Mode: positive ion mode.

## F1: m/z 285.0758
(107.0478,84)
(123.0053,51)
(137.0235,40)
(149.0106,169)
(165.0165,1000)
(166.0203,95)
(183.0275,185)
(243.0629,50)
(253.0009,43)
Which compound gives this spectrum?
Ion formula C16H13O5+; adduct and structure open. tR 389 s.
Annotated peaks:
107.0478 C7H7O+
137.0235 C7H5O3+
165.0165 C8H5O4+
183.0275 C8H7O5+
243.0629 C14H11O4+

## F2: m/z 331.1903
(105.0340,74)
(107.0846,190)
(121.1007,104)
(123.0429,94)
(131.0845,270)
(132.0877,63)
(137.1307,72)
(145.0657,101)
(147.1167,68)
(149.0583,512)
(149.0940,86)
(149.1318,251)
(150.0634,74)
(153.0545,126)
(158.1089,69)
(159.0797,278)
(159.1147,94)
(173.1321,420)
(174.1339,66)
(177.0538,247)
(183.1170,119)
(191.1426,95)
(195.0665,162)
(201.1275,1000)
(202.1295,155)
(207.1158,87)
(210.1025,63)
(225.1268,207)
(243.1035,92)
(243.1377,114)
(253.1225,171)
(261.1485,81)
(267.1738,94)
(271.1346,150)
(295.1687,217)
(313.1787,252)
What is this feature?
Likely formula C20H26O4 ([M+H]+, ion C20H27O4+). tR 399 s.
Annotated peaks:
105.0340 C7H5O+
107.0846 C8H11+
121.1007 C9H13+
123.0429 C7H7O2+
131.0845 C10H11+
137.1307 C10H17+
147.1167 C11H15+
149.0583 C9H9O2+
149.0940 C10H13O+
149.1318 C11H17+
153.0545 C8H9O3+
159.0797 C11H11O+
159.1147 C12H15+
173.1321 C13H17+
177.0538 C10H9O3+
183.1170 C14H15+
191.1426 C13H19O+
201.1275 C14H17O+
225.1268 C16H17O+
243.1377 C16H19O2+
253.1225 C17H17O2+
261.1485 C16H21O3+
267.1738 C19H23O+
295.1687 C20H23O2+
313.1787 C20H25O3+

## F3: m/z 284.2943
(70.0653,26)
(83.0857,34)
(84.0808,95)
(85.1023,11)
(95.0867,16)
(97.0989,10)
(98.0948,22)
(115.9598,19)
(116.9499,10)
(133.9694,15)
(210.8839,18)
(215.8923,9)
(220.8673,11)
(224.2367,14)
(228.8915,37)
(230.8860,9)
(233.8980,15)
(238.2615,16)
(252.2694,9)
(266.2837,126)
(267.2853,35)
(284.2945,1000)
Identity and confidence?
Likely formula C18H37NO ([M+H]+, ion C18H38NO+). tR 591 s.
Annotated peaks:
70.0653 C4H8N+
83.0857 C6H11+
84.0808 C5H10N+
98.0948 C6H12N+
224.2367 C15H30N+
266.2837 C18H36N+
284.2945 precursor

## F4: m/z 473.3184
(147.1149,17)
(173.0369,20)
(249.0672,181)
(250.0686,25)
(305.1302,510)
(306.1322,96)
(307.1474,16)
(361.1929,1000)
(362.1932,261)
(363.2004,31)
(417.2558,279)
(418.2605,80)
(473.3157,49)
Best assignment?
Likely formula C29H45O3P ([M+H]+, ion C29H46O3P+). Class: Benzene and substituted derivatives. tR 588 s.
Candidates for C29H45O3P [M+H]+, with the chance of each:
CC(C)(C)c1ccc(OP(C)(=O)Oc2ccc(C(C)(C)C)cc2C(C)(C)C)c(C(C)(C)C)c1: 25%
bis(2,4-ditert-butylphenyl) methyl phosphite, COP(Oc1ccc(C(C)(C)C)cc1C(C)(C)C)Oc1ccc(C(C)(C)C)cc1C(C)(C)C: 14%
Cc1cc(C(C)(C)C)c(OP(O)Oc2ccc(C(C)(C)C)cc2C(C)(C)C)c(C(C)(C)C)c1: 11%
none of these: 50%
Annotated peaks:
305.1302 C17H22O3P+
361.1929 C21H30O3P+
417.2558 C25H38O3P+
473.3157 precursor

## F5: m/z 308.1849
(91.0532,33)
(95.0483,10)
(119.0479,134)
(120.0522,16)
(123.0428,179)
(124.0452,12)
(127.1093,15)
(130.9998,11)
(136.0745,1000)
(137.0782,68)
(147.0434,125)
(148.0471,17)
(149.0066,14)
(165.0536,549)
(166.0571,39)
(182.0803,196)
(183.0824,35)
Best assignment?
Level 2: Tyr-C8:0 | C17H25NO4 | [M+H]+ | C(CCCC)CCC(=O)NC(Cc1ccc(O)cc1)C(=O)O. Belongs to Organic acids and derivatives > Carboxylic acids and derivatives. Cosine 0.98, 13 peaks. tR 318 s.
Annotated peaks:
91.0532 C7H7+ benzyl/tropylium
95.0483 C6H7O+
119.0479 C8H7O+
123.0428 C7H7O2+
136.0745 C8H10NO+ tyrosine immonium
147.0434 C9H7O2+
165.0536 C9H9O3+
182.0803 C9H12NO3+

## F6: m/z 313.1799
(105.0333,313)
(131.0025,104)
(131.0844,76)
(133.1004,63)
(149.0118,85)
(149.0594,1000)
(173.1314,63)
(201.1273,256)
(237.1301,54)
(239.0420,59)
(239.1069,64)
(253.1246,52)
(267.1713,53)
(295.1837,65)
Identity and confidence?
Best ion formula, uncertain: C20H25O3+. tR 400 s.
Annotated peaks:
105.0333 C7H5O+
131.0844 C10H11+
133.1004 C10H13+
149.0594 C9H9O2+
173.1314 C13H17+
201.1273 C14H17O+
239.1069 C16H15O2+
267.1713 C19H23O+

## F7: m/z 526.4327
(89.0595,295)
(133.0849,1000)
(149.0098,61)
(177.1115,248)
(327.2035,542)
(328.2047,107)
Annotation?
Likely formula C27H56O8 ([M+NH4]+, ion C27H60NO8+). tR 488 s.
Candidates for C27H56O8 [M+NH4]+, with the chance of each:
CCCCCCCCCCCCCOCCOCCOCCOCCOCCOCCOCCO: 19%
CCCCCCCCCCCC(C)OCCOCCOCCOCCOCCOCCOCCO (in silico): 10%
none of these: 71%

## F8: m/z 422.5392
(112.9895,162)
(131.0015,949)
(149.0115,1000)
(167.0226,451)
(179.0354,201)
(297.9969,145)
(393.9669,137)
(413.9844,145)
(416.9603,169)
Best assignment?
Unassigned. tR 468 s.

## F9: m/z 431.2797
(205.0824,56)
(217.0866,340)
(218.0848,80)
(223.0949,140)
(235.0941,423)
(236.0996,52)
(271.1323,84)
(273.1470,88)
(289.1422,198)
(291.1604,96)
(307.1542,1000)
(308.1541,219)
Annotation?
Likely formula C26H38O5 ([M+H]+, ion C26H39O5+). tR 478 s.
Candidates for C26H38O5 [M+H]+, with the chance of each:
Lupulone C, CC(C)=CCC1(CC=C(C)C)C(=O)C(C(=O)CC(C)C)=C2OC(C(C)(C)O)CC2=C1O: 31%
CCC(C)C(=O)C1=C(O)C(CC=C(C)C)=C2OC(C(C)(C)O)CC2(CC=C(C)C)C1=O (in silico): 7%
CCC(C)C(=O)C1=C2OC(C(C)(C)O)CC2=C(O)C(CC=C(C)C)(CC=C(C)C)C1=O: 5%
none of these: 57%
Annotated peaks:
223.0949 C12H15O4+
235.0941 C13H15O4+
271.1323 C17H19O3+
273.1470 C17H21O3+
289.1422 C17H21O4+
307.1542 C17H23O5+

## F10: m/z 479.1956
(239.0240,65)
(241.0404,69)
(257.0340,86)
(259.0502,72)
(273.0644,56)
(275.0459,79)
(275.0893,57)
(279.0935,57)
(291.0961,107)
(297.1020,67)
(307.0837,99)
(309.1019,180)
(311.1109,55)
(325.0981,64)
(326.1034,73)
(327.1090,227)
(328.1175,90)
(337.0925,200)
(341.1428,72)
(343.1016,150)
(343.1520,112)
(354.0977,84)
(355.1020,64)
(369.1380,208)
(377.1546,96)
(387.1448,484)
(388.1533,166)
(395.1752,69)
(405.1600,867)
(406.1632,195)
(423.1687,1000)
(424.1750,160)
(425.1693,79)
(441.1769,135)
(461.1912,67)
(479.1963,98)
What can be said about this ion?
Not annotated. tR 406 s.

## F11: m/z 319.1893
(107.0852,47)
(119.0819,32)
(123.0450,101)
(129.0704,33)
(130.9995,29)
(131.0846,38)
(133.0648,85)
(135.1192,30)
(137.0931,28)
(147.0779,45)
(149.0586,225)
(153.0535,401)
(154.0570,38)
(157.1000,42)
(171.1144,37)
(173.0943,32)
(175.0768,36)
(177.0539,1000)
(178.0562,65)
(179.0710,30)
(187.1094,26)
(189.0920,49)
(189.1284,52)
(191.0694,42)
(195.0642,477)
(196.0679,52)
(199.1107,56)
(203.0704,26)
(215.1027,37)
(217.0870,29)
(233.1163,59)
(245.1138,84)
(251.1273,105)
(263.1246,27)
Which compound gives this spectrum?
Likely formula C19H26O4 ([M+H]+, ion C19H27O4+). tR 347 s.
Annotated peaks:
107.0852 C8H11+
133.0648 C9H9O+
149.0586 C9H9O2+
153.0535 C8H9O3+
157.1000 C12H13+
177.0539 C10H9O3+
191.0694 C11H11O3+
195.0642 C10H11O4+
199.1107 C14H15O+
233.1163 C14H17O3+
251.1273 C14H19O4+

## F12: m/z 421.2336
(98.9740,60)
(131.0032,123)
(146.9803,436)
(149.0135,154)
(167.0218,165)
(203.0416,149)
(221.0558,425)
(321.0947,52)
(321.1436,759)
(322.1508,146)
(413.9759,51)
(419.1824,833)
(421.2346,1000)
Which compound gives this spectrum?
No annotation. tR 439 s.

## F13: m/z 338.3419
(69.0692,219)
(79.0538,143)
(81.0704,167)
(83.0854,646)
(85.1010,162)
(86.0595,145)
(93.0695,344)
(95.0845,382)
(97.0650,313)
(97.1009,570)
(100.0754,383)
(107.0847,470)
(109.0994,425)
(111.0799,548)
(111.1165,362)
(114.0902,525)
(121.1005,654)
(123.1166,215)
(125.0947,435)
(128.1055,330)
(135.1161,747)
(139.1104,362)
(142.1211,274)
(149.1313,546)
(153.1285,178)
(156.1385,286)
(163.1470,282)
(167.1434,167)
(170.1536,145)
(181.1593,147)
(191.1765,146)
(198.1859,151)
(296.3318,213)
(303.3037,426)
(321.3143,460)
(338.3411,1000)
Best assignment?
[M+H]+ of FA 22:1 amide, C22H43NO; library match, given at the level the spectrum supports. Compound class: fatty acid amide. tR 585 s.
Annotated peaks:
69.0692 C5H9+
81.0704 C6H9+
83.0854 C6H11+
85.1010 C6H13+
86.0595 C4H8NO+
93.0695 C7H9+
95.0845 C7H11+
97.0650 C6H9O+
97.1009 C7H13+
100.0754 C5H10NO+
107.0847 C8H11+
109.0994 C8H13+
111.0799 C7H11O+
111.1165 C8H15+
114.0902 C6H12NO+
121.1005 C9H13+
123.1166 C9H15+
125.0947 C8H13O+
128.1055 C7H14NO+
135.1161 C10H15+
139.1104 C9H15O+
142.1211 C8H16NO+
149.1313 C11H17+
156.1385 C9H18NO+
163.1470 C12H19+
167.1434 C11H19O+
170.1536 C10H20NO+
303.3037 C22H39+
321.3143 C22H41O+
338.3411 precursor

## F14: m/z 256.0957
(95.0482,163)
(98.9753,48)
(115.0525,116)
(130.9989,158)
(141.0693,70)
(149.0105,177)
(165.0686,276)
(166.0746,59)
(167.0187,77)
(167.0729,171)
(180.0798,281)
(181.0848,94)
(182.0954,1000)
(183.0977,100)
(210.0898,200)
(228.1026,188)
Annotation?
Likely formula C15H13NO3 ([M+H]+, ion C15H14NO3+). tR 334 s.
Candidates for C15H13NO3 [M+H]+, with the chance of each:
O=Cc1ccc2n1C(Cc1ccccc1)C(=O)OC2: 36%
O=C(O)Cc1cc2c([nH]1)C(=O)c1ccccc1CC2: 4%
none of these: 60%
Annotated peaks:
95.0482 C6H7O+
115.0525 C9H7+
141.0693 C11H9+
165.0686 C13H9+
167.0729 C12H9N+•
180.0798 C13H10N+
182.0954 C13H12N+
210.0898 C14H12NO+

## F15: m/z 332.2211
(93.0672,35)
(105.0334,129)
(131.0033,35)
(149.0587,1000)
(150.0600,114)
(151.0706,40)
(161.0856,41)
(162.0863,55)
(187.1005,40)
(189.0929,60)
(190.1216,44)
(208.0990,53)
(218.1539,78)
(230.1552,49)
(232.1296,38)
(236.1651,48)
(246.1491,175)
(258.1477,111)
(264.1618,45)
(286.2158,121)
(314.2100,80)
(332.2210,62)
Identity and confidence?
Ion formula C20H30NO3+; adduct and structure open. tR 324 s.
Annotated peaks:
105.0334 C7H5O+
149.0587 C9H9O2+
190.1216 C12H16NO+
218.1539 C14H20NO+
246.1491 C15H20NO2+
258.1477 C16H20NO2+
286.2158 C19H28NO+
314.2100 C20H28NO2+
332.2210 precursor

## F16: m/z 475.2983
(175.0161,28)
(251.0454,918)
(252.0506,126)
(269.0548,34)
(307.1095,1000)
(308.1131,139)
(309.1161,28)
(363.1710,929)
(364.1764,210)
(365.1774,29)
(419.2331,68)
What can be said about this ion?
Likely formula C28H43O4P ([M+H]+, ion C28H44O4P+). Class: Organic phosphoric acids and derivatives. tR 501 s.
Candidates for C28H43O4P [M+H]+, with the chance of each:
bis(2,4-ditert-butylphenyl) hydrogen phosphate, CC(C)(C)c1ccc(OP(=O)(O)Oc2ccc(C(C)(C)C)cc2C(C)(C)C)c(C(C)(C)C)c1: 30%
bis(2,6-ditert-butylphenyl) hydrogen phosphate, CC(C)(C)c1cccc(C(C)(C)C)c1OP(=O)(O)Oc1c(C(C)(C)C)cccc1C(C)(C)C: 7%
CC(C)(C)CC(C)(C)c1ccc(OP(=O)(O)Oc2ccc(C(C)(C)CC(C)(C)C)cc2)cc1: 4%
bis(3,5-ditert-butylphenyl) hydrogen phosphate, CC(C)(C)c1cc(OP(=O)(O)Oc2cc(C(C)(C)C)cc(C(C)(C)C)c2)cc(C(C)(C)C)c1: 3%
none of these: 56%
Annotated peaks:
251.0454 C12H12O4P+
307.1095 C16H20O4P+
363.1710 C20H28O4P+
419.2331 C24H36O4P+

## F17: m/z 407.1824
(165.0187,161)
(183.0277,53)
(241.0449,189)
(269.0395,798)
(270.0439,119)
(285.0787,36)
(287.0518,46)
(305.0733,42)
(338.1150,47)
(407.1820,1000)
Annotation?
Not annotated. tR 424 s.

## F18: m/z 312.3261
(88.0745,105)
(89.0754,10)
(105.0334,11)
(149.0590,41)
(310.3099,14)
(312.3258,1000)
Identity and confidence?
Likely formula C20H41NO ([M+H]+, ion C20H42NO+). tR 565 s.
Candidates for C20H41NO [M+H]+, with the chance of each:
N-hexadecylbutanamide, CCCCCCCCCCCCCCCCNC(=O)CCC: 6%
4-hexadecylmorpholine, CCCCCCCCCCCCCCCCN1CCOCC1: 4%
N-hexadecyl-2-methylpropanamide, CCCCCCCCCCCCCCCCNC(=O)C(C)C: 4%
none of these: 86%
Annotated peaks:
88.0745 C4H10NO+
312.3258 precursor

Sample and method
Source given for the study: food metagenome
MS platform: maXis
Method: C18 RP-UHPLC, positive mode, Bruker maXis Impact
Material: home brewed beer
Beverage category: beer
Extract: ethanol extraction
Data set: GFOP beverage
Keywords: food, beverage
Repository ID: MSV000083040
